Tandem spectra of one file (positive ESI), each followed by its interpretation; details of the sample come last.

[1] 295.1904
81.0700 : 4%; 93.0700 : 3%; 95.0855 : 7% C7H11+; 97.0648 : 3%; 99.0441 : 4%; 107.0855 : 7% C8H11+; 109.0648 : 30% C7H9O+; 119.0855 : 3%; 121.1012 : 3%; 123.0804 : 6%; 125.0961 : 52% C8H13O+; 131.0855 : 3%; 133.1011 : 2%; 135.0804 : 3%; 141.0910 : 8% C8H13O2+; 149.0962 : 5% C10H13O+; 155.1066 : 5% C9H15O2+; 159.1170 : 4% C12H15+; 161.0962 : 2%; 167.1067 : 100% C10H15O2+; 177.1274 : 4%; 201.1273 : 5% C14H17O+ (loss of C3H10O3); 217.1587 : 2%; 219.1380 : 5% C14H19O2+ (loss of C3H8O2); 235.1694 : 2%; 259.1693 : 4%; 277.1797 : 5% C17H25O3+ (loss of H2O); 295.1899 : 3% C17H27O4+ precursor
ID: Likely formula C17H26O4 ([M+H]+, ion C17H27O4+). Elutes at 6.9 min.

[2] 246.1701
93.0699 : 2%; 95.0855 : 8% C7H11+; 107.0856 : 4%; 109.1012 : 7% C8H13+; 111.0805 : 71% C7H11O+; 113.0961 : 3%; 123.1169 : 4% C9H15+; 127.1117 : 65% C8H15O+; 151.1118 : 4% C10H15O+ (loss of C2H9NO3); 169.1224 : 100% C10H17O2+ (loss of C2H7NO2)
ID: Composition C12H24NO4+; not identified further. Elutes at 6.9 min.

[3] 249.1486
81.0701 : 25% C6H9+; 93.0700 : 34% C7H9+; 95.0492 : 39% C6H7O+; 99.0441 : 63% C5H7O2+; 101.0598 : 33% C5H9O2+; 105.0699 : 27% C8H9+; 107.0856 : 61% C8H11+; 109.0649 : 89% C7H9O+; 119.0856 : 29% C9H11+; 121.0648 : 26% C8H9O+; 123.0805 : 39%; 131.0856 : 46% C10H11+; 133.1013 : 28%; 135.0805 : 91% C9H11O+; 145.1012 : 55% C11H13+; 147.1169 : 26% C11H15+; 149.0962 : 82% C10H13O+; 153.0911 : 27% C9H13O2+ (loss of C6H8O); 161.0963 : 26% C11H13O+ (loss of C4H8O2); 171.1169 : 60% C13H15+ (loss of C2H6O3); 173.0962 : 91% C12H13O+ (loss of C3H8O2); 185.1326 : 27% C14H17+ (loss of CH2O2 + H2O); 189.1274 : 96% C13H17O+ (loss of C2H4O2); 191.1067 : 94% C12H15O2+ (loss of C3H6O); 193.1223 : 25% C12H17O2+ (loss of C3H4O); 213.1275 : 47% C15H17O+ (loss of 2 H2O); 231.1381 : 100% C15H19O2+ (loss of H2O); 249.1485 : 96% C15H21O3+ precursor
ID: Composition C15H21O3+; not identified further. Elutes at 6.9 min.

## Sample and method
Source given for the study: environmental samples
MS platform: Q Exactive
Preparation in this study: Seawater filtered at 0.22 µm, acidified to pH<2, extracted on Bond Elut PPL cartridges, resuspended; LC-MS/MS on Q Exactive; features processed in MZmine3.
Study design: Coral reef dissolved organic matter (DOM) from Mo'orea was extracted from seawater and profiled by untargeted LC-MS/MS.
Method: Q Exactive LC-MS/MS, PPL extract
Material: seawater DOM (PPL extract)
Setting: coral reef, Mo'orea
Project: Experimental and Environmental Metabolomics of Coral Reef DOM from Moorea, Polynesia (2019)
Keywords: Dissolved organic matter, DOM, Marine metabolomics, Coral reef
